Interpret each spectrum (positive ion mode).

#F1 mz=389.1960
81.070 : 13 C6H9+
93.070 : 10 C7H9+
95.049 : 10 C6H7O+
95.086 : 12 C7H11+
107.086 : 16 C8H11+
109.101 : 10 C8H13+
119.086 : 11 C9H11+
135.080 : 11 C9H11O+
159.117 : 10 C12H15+
269.153 : 12
311.164 : 14 C20H23O3+ (C2H6O3 lost)
325.179 : 11
343.191 : 10 C21H27O4+ (CH2O2 lost)
353.175 : 13 C22H25O4+ (2 H2O lost)
357.169 : 14 C21H25O5+ (CH4O lost)
371.185 : 24 C22H27O5+ (H2O lost)
371.223 : 10
389.195 : 100 C22H29O6+ (precursor)
Best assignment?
Ion formula C22H29O6+; adduct and structure open. Estimated probability 1.00. RT = 8.7 min

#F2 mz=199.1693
79.054 : 6 C6H7+ (C6H16O2 lost)
81.070 : 62 C6H9+ (C6H14O2 lost)
83.086 : 13 C6H11+ (C6H12O2 lost)
85.065 : 9 C5H9O+ (C7H14O lost)
93.070 : 17 C7H9+ (C5H14O2 lost)
95.086 : 21 C7H11+ (C5H12O2 lost)
97.101 : 5 C7H13+ (C5H10O2 lost)
99.081 : 9 C6H11O+ (C6H12O lost)
107.086 : 32 C8H11+ (C4H12O2 lost)
109.101 : 6 C8H13+ (C4H10O2 lost)
111.117 : 3 C8H15+ (C4H8O2 lost)
121.101 : 23 C9H13+ (C3H10O2 lost)
123.117 : 26 C9H15+ (C3H8O2 lost)
125.096 : 2
135.117 : 8 C10H15+ (C2H8O2 lost)
137.133 : 3 C10H17+ (C2H6O2 lost)
163.148 : 30 C12H19+ (2 H2O lost)
199.169 : 100 C12H23O2+ (precursor)
Which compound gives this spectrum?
Ion formula C12H23O2+; adduct and structure open. Estimated probability 1.00. RT = 8.7 min

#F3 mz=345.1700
107.086 : 21 C8H11+
109.101 : 20 C8H13+
111.044 : 15 C6H7O2+
119.086 : 16 C9H11+
121.101 : 15 C9H13+
145.101 : 15 C11H13+
147.081 : 15 C10H11O+ (C10H14O4 lost)
173.096 : 14 C12H13O+ (C8H12O4 lost)
197.133 : 15 C15H17+ (C5H8O5 lost)
225.128 : 20 C16H17O+ (C4H8O4 lost)
239.142 : 17
267.138 : 15 C18H19O2+ (C2H6O3 lost)
281.153 : 16 C19H21O2+ (CH2O2 + H2O lost)
285.148 : 30 C18H21O3+ (C2H4O2 lost)
299.164 : 21 C19H23O3+ (CH2O2 lost)
327.159 : 37 C20H23O4+ (H2O lost)
327.196 : 26
345.168 : 100 C20H25O5+ (precursor)
What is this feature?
Ion formula C20H25O5+; adduct and structure open. Estimated probability 1.00. RT = 8.7 min

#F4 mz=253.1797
81.070 : 29 C6H9+ (C9H16O3 lost)
95.086 : 43 C7H11+ (C8H14O3 lost)
107.086 : 35 C8H11+ (C7H14O3 lost)
109.101 : 33 C8H13+ (C7H12O3 lost)
119.086 : 44 C9H11+ (C6H14O3 lost)
121.101 : 26 C9H13+ (C6H12O3 lost)
133.101 : 45 C10H13+ (C5H12O3 lost)
135.117 : 41 C10H15+ (C5H10O3 lost)
161.096 : 30
175.112 : 35 C12H15O+ (C3H10O2 lost)
179.107 : 41 C11H15O2+ (C4H10O lost)
189.164 : 50
193.122 : 32 C12H17O2+ (C3H8O lost)
207.138 : 38
221.118 : 49
225.185 : 60
235.169 : 61 C15H23O2+ (H2O lost)
253.180 : 100 C15H25O3+ (precursor)
What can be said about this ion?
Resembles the [M+H-H2O]+ spectrum of 5-hydroxyculmorin (CC1(C)C(O)CCC2(C)C3C(O)CC2(C)C(O)C31, m/z 237.1849); the precursor differs by +O. Ion formula C15H25O3+. Treat the relationship as a lead only. RT = 8.7 min

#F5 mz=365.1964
95.086 : 23 C7H11+
107.086 : 32 C8H11+
119.086 : 22 C9H11+
121.101 : 24 C9H13+
135.081 : 22 C9H11O+
159.117 : 22 C12H15+
171.117 : 23 C13H15+ (C7H14O6 lost)
187.112 : 22 C13H15O+ (C7H14O5 lost)
269.154 : 31 C18H21O2+ (C2H8O4 lost)
273.149 : 23 C17H21O3+ (C3H8O3 lost)
287.164 : 43 C18H23O3+ (C2H6O3 lost)
301.179 : 34 C19H25O3+ (CH2O2 + H2O lost)
315.158 : 26
319.193 : 29
329.174 : 30 C20H25O4+ (2 H2O lost)
333.169 : 28 C19H25O5+ (CH4O lost)
347.185 : 43 C20H27O5+ (H2O lost)
365.195 : 100 C20H29O6+ (precursor)
Which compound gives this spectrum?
Ion formula C20H29O6+; adduct and structure open. Estimated probability 1.00. RT = 8.8 min

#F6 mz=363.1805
95.086 : 34 C7H11+
109.101 : 24 C8H13+
119.086 : 31 C9H11+
133.101 : 24 C10H13+
149.024 : 45 C8H5O3+
183.117 : 24 C14H15+ (C6H12O6 lost)
257.154 : 27 C17H21O2+ (C3H6O4 lost)
271.170 : 29 C18H23O2+ (C2H4O4 lost)
285.149 : 38 C18H21O3+ (C2H6O3 lost)
285.185 : 26 C19H25O2+ (CH2O4 lost)
299.164 : 28 C19H23O3+ (CH2O2 + H2O lost)
303.159 : 29 C18H23O4+ (C2H4O2 lost)
317.175 : 24 C19H25O4+ (CH2O2 lost)
327.158 : 25
331.154 : 34 C19H23O5+ (CH4O lost)
345.170 : 53 C20H25O5+ (H2O lost)
345.207 : 31
363.179 : 100 C20H27O6+ (precursor)
What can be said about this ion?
C20H27O6+; most likely C20H26O6 as [M+H]+. No structure assigned. Estimated probability 0.71. RT = 8.8 min

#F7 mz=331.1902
95.049 : 19 C6H7O+
107.086 : 12 C8H11+
119.085 : 12 C9H11+
133.101 : 10 C10H13+ (C10H14O4 lost)
157.101 : 12 C12H13+ (C8H14O4 lost)
187.112 : 12 C13H15O+ (C7H12O3 lost)
211.113 : 11 C15H15O+ (C5H12O3 lost)
225.128 : 13 C16H17O+ (C4H10O3 lost)
243.138 : 12 C16H19O2+ (C4H8O2 lost)
253.159 : 11 C18H21O+ (C2H6O3 lost)
264.167 : 26
271.137 : 14
271.168 : 19
285.185 : 23 C19H25O2+ (CH2O2 lost)
295.169 : 12 C20H23O2+ (2 H2O lost)
313.143 : 17
313.179 : 34 C20H25O3+ (H2O lost)
331.190 : 100 C20H27O4+ (precursor)
Annotation?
Ion formula C20H27O4+; adduct and structure open. Estimated probability 1.00. RT = 8.8 min

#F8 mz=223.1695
93.070 : 27 C7H9+ (C7H14O2 lost)
95.086 : 30 C7H11+ (C7H12O2 lost)
107.086 : 33 C8H11+ (C6H12O2 lost)
121.101 : 30 C9H13+ (C5H10O2 lost)
133.101 : 58 C10H13+ (C4H10O2 lost)
145.101 : 31 C11H13+ (C3H10O2 lost)
147.117 : 32 C11H15+ (C3H8O2 lost)
149.024 : 49
149.097 : 30 C10H13O+ (C4H10O lost)
149.133 : 80 C11H17+ (C3H6O2 lost)
159.117 : 23 C12H15+ (C2H8O2 lost)
163.112 : 56 C11H15O+ (C3H8O lost)
177.127 : 24 C12H17O+ (C2H6O lost)
187.148 : 23 C14H19+ (2 H2O lost)
191.107 : 34
205.123 : 44
205.158 : 54 C14H21O+ (H2O lost)
223.170 : 100 C14H23O2+ (precursor)
Annotation?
C14H23O2+; most likely C14H22O2 as [M+H]+. No structure assigned. Estimated probability 0.86. RT = 8.8 min

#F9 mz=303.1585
83.086 : 11 C6H11+
97.101 : 19 C7H13+
101.060 : 13 C5H9O2+
111.044 : 22 C6H7O2+ (C12H16O2 lost)
125.096 : 28 C8H13O+ (C10H10O3 lost)
129.055 : 11 C6H9O3+ (C12H14O lost)
157.123 : 10 C9H17O2+ (C9H6O2 lost)
201.091 : 12 C13H13O2+ (C5H10O2 lost)
202.099 : 10 C13H14O2+•
203.107 : 18 C13H15O2+ (C5H8O2 lost)
227.107 : 12 C15H15O2+ (C3H8O2 lost)
243.138 : 18 C16H19O2+ (C2H4O2 lost)
245.117 : 47 C15H17O3+ (C3H6O lost)
257.154 : 9 C17H21O2+ (CH2O2 lost)
261.148 : 13 C16H21O3+ (C2H2O lost)
285.149 : 13 C18H21O3+ (H2O lost)
285.185 : 8
303.159 : 100 C18H23O4+ (precursor)
Which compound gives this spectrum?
Ion formula C18H23O4+; adduct and structure open. Estimated probability 1.00. RT = 8.8 min

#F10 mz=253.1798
95.049 : 82 C6H7O+ (C9H18O2 lost)
107.086 : 17 C8H11+ (C7H14O3 lost)
109.101 : 20 C8H13+ (C7H12O3 lost)
119.086 : 19 C9H11+ (C6H14O3 lost)
121.101 : 19 C9H13+ (C6H12O3 lost)
123.117 : 12 C9H15+ (C6H10O3 lost)
125.096 : 21 C8H13O+ (C7H12O2 lost)
127.075 : 100 C7H11O2+ (C8H14O lost)
133.101 : 15 C10H13+ (C5H12O3 lost)
137.096 : 18 C9H13O+ (C6H12O2 lost)
155.107 : 15 C9H15O2+ (C6H10O lost)
159.117 : 13 C12H15+ (C3H10O3 lost)
175.148 : 18 C13H19+ (C2H6O3 lost)
177.128 : 17 C12H17O+ (C3H8O2 lost)
193.159 : 21 C13H21O+ (C2H4O2 lost)
217.159 : 23 C15H21O+ (2 H2O lost)
235.169 : 30 C15H23O2+ (H2O lost)
253.180 : 21 C15H25O3+ (precursor)
Best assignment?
C15H25O3+; most likely C15H24O3 as [M+H]+. No structure assigned. Estimated probability 0.97. RT = 8.8 min

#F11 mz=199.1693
79.054 : 8 C6H7+ (C6H16O2 lost)
81.070 : 65 C6H9+ (C6H14O2 lost)
83.086 : 15 C6H11+ (C6H12O2 lost)
85.065 : 22 C5H9O+ (C7H14O lost)
93.070 : 20 C7H9+ (C5H14O2 lost)
95.086 : 21 C7H11+ (C5H12O2 lost)
97.101 : 9 C7H13+ (C5H10O2 lost)
99.081 : 11 C6H11O+ (C6H12O lost)
107.086 : 38 C8H11+ (C4H12O2 lost)
109.101 : 36 C8H13+ (C4H10O2 lost)
111.117 : 4 C8H15+ (C4H8O2 lost)
121.101 : 24 C9H13+ (C3H10O2 lost)
123.117 : 29 C9H15+ (C3H8O2 lost)
125.096 : 3 C8H13O+ (C4H10O lost)
135.117 : 9 C10H15+ (C2H8O2 lost)
163.148 : 38 C12H19+ (2 H2O lost)
181.159 : 5 C12H21O+ (H2O lost)
199.169 : 100 C12H23O2+ (precursor)
What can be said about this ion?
Ion formula C12H23O2+; adduct and structure open. Estimated probability 1.00. RT = 8.9 min

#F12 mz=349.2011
95.086 : 14 C7H11+
105.070 : 13 C8H9+
107.086 : 15 C8H11+
119.086 : 13 C9H11+
133.101 : 13 C10H13+
145.101 : 12 C11H13+
157.101 : 14 C12H13+ (C8H16O5 lost)
159.117 : 12 C12H15+ (C8H14O5 lost)
171.117 : 12 C13H15+ (C7H14O5 lost)
173.097 : 13 C12H13O+ (C8H16O4 lost)
229.123 : 15 C15H17O2+ (C5H12O3 lost)
257.153 : 28 C17H21O2+ (C3H8O3 lost)
271.169 : 23 C18H23O2+ (C2H6O3 lost)
285.185 : 26 C19H25O2+ (CH2O2 + H2O lost)
303.194 : 17
313.179 : 19
331.190 : 36 C20H27O4+ (H2O lost)
349.200 : 100 C20H29O5+ (precursor)
What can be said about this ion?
Ion formula C20H29O5+; adduct and structure open. Estimated probability 1.00. RT = 8.9 min

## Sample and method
Source given for the study: environmental samples
Acquired on: Q-Exactive
Preparation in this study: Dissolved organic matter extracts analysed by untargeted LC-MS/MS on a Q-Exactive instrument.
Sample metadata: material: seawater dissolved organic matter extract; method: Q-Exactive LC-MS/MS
Title: DOM Scripps Pier - 02162016
Tags: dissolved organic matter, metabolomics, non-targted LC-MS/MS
